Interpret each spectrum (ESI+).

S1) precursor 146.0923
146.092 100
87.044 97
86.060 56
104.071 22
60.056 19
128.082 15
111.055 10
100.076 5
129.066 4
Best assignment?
Neutral formula C5H11N3O2 ([M+H]+); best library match 4-guanidinobutanoic acid, SMILES N(CCCC(=O)O)=C(N)N. RT 20 s.
Peaks: 146.092 C5H12N3O2+ (precursor); 129.066 C5H9N2O2+; 128.082 C5H10N3O+; 111.055 C5H7N2O+; 104.071 C4H10NO2+; 87.044 C4H7O2+ (piece *CCCC(=O)O); 86.060 C4H8NO+

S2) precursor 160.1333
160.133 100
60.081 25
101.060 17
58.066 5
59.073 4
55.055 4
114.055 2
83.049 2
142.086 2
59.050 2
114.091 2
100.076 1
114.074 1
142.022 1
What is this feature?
The ion is C8H18NO2+. RT 22 s.
Peaks: 160.133 C8H18NO2+ (precursor); 114.091 C6H12NO+; 101.060 C5H9O2+; 100.076 C5H10NO+; 83.049 C5H7O+; 60.081 C3H10N+; 59.050 C3H7O+; 58.066 C3H8N+; 55.055 C4H7+

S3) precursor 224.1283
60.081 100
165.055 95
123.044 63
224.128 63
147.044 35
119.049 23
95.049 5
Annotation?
The ion is C12H18NO3+. RT 22 s.
Peaks: 224.128 C12H18NO3+ (precursor); 165.055 C9H9O3+; 147.044 C9H7O2+; 123.044 C7H7O2+; 119.049 C8H7O+; 95.049 C6H7O+; 60.081 C3H10N+

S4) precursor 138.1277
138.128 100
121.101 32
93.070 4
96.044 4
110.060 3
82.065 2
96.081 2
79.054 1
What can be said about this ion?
The ion is C9H16N+. RT 30 s.
Peaks: 138.128 C9H16N+ (precursor); 96.081 C6H10N+; 93.070 C7H9+; 82.065 C5H8N+; 79.054 C6H7+

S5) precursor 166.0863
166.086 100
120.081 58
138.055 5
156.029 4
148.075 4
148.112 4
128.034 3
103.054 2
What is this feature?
The ion is C9H12NO2+. Likely class: Carboxylic acids and derivatives. RT 31 s.
Peaks: 166.086 C9H12NO2+ (precursor); 148.075 C9H10NO+; 138.055 C7H8NO2+; 120.081 C8H10N+; 103.054 C8H7+

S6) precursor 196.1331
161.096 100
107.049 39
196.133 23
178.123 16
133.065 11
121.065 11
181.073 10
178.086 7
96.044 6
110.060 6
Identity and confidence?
The ion is C11H18NO2+. RT 32 s.
Peaks: 196.133 C11H18NO2+ (precursor); 178.123 C11H16NO+; 161.096 C11H13O+; 133.065 C9H9O+; 121.065 C8H9O+; 110.060 C6H8NO+; 107.049 C7H7O+; 96.044 C5H6NO+

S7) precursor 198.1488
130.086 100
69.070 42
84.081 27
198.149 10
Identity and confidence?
The ion is C11H20NO2+. RT 35 s.
Peaks: 198.149 C11H20NO2+ (precursor); 130.086 C6H12NO2+; 84.081 C5H10N+; 69.070 C5H9+

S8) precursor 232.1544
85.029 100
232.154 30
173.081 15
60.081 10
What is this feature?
CAR 4:0, C11H22NO4, [M]+ (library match). RT 35 s.
Peaks: 232.154 C11H22NO4+ (precursor); 173.081 C8H13O4+; 85.029 C4H5O2+; 60.081 C3H10N+

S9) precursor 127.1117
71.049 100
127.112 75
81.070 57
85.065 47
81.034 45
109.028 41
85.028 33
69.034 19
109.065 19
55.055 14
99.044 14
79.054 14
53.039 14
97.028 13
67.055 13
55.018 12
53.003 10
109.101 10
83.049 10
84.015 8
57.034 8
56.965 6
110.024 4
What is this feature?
Ion C8H15O+, likely [M+H]+ of C8H14O; structure open. RT 36 s.
Peaks: 127.112 C8H15O+ (precursor); 109.101 C8H13+; 85.065 C5H9O+; 83.049 C5H7O+; 81.070 C6H9+; 79.054 C6H7+; 71.049 C4H7O+; 69.034 C4H5O+; 67.055 C5H7+; 57.034 C3H5O+; 55.055 C4H7+; 55.018 C3H3O+; 53.039 C4H5+
Possible structures for C8H14O [M+H]+ (probability): Oct-1-en-3-one, C=CC(=O)CCCCC, p=0.27; 3-ethenylhex-1-en-3-ol, C=CC(O)(C=C)CCC, p=0.05; octa-1,5-dien-4-ol, C=CCC(O)C=CCC, p=0.04; 4-methylhepta-1,6-dien-4-ol, C=CCC(C)(O)CC=C, p=0.04; none of these, p=0.60

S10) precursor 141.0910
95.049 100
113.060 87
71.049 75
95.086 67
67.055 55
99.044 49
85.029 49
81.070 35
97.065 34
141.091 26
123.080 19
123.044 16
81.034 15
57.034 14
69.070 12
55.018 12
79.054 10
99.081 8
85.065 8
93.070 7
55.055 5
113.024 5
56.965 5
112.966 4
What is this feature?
The ion is C8H13O2+. RT 36 s.
Peaks: 141.091 C8H13O2+ (precursor); 123.080 C8H11O+; 113.060 C6H9O2+; 99.081 C6H11O+; 99.044 C5H7O2+; 97.065 C6H9O+; 95.086 C7H11+; 95.049 C6H7O+; 93.070 C7H9+; 85.065 C5H9O+; 85.029 C4H5O2+; 81.070 C6H9+; 81.034 C5H5O+; 79.054 C6H7+; 71.049 C4H7O+; 69.070 C5H9+; 67.055 C5H7+; 57.034 C3H5O+; 55.055 C4H7+; 55.018 C3H3O+

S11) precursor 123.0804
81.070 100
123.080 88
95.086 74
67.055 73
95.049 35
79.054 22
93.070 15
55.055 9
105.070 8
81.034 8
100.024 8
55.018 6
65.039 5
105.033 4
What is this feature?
The ion is C8H11O+. RT 37 s.
Peaks: 123.080 C8H11O+ (precursor); 105.070 C8H9+; 95.086 C7H11+; 95.049 C6H7O+; 93.070 C7H9+; 81.070 C6H9+; 81.034 C5H5O+; 79.054 C6H7+; 67.055 C5H7+; 65.039 C5H5+; 55.055 C4H7+; 55.018 C3H3O+

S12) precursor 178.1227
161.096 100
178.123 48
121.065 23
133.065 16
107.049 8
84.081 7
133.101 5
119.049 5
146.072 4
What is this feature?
The ion is C11H16NO+. RT 39 s.
Peaks: 178.123 C11H16NO+ (precursor); 161.096 C11H13O+; 133.065 C9H9O+; 121.065 C8H9O+; 119.049 C8H7O+; 107.049 C7H7O+; 84.081 C5H10N+

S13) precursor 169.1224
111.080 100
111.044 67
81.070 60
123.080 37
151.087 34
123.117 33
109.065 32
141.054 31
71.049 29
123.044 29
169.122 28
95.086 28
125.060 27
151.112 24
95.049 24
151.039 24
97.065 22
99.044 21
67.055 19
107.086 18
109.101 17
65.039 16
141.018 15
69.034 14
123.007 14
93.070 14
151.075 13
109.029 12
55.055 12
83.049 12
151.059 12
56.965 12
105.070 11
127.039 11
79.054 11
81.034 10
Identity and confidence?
The ion is C10H17O2+. RT 41 s.
Peaks: 169.122 C10H17O2+ (precursor); 151.112 C10H15O+; 125.060 C7H9O2+; 123.117 C9H15+; 123.080 C8H11O+; 111.080 C7H11O+; 111.044 C6H7O2+; 109.101 C8H13+; 109.065 C7H9O+; 107.086 C8H11+; 105.070 C8H9+; 99.044 C5H7O2+; 97.065 C6H9O+; 95.086 C7H11+; 95.049 C6H7O+; 93.070 C7H9+; 83.049 C5H7O+; 81.070 C6H9+; 81.034 C5H5O+; 79.054 C6H7+; 71.049 C4H7O+; 69.034 C4H5O+; 67.055 C5H7+; 65.039 C5H5+; 55.055 C4H7+

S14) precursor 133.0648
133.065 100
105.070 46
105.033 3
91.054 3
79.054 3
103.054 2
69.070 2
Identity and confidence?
The ion is C9H9O+. Possibly an in-source product of S12. RT 41 s.
Peaks: 133.065 C9H9O+ (precursor); 105.070 C8H9+; 105.033 C7H5O+; 103.054 C8H7+; 91.054 C7H7+; 79.054 C6H7+

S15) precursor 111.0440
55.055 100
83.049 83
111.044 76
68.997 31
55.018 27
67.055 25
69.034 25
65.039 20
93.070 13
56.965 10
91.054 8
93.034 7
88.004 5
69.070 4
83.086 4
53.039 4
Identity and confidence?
The ion is C6H7O2+. Possibly an in-source product of S13. RT 43 s.
Peaks: 111.044 C6H7O2+ (precursor); 93.034 C6H5O+; 83.049 C5H7O+; 69.034 C4H5O+; 68.997 C3HO2+; 67.055 C5H7+; 65.039 C5H5+; 55.055 C4H7+; 55.018 C3H3O+; 53.039 C4H5+

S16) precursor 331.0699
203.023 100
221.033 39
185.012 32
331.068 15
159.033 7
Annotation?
Unassigned. RT 43 s.

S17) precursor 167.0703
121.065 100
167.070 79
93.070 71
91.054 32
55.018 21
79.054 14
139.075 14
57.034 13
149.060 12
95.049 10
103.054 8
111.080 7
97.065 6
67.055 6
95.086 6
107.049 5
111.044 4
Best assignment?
The ion is C9H11O3+. RT 46 s.
Peaks: 167.070 C9H11O3+ (precursor); 149.060 C9H9O2+; 139.075 C8H11O2+; 121.065 C8H9O+; 111.080 C7H11O+; 111.044 C6H7O2+; 107.049 C7H7O+; 103.054 C8H7+; 97.065 C6H9O+; 95.086 C7H11+; 95.049 C6H7O+; 93.070 C7H9+; 91.054 C7H7+; 79.054 C6H7+; 67.055 C5H7+; 57.034 C3H5O+; 55.018 C3H3O+

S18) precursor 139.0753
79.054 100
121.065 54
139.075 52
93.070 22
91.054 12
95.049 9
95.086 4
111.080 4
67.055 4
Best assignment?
The ion is C8H11O2+. RT 47 s.
Peaks: 139.075 C8H11O2+ (precursor); 121.065 C8H9O+; 111.080 C7H11O+; 95.086 C7H11+; 95.049 C6H7O+; 93.070 C7H9+; 91.054 C7H7+; 79.054 C6H7+; 67.055 C5H7+

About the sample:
Source given for the study: environmental samples
MS platform: Q Exactive
Preparation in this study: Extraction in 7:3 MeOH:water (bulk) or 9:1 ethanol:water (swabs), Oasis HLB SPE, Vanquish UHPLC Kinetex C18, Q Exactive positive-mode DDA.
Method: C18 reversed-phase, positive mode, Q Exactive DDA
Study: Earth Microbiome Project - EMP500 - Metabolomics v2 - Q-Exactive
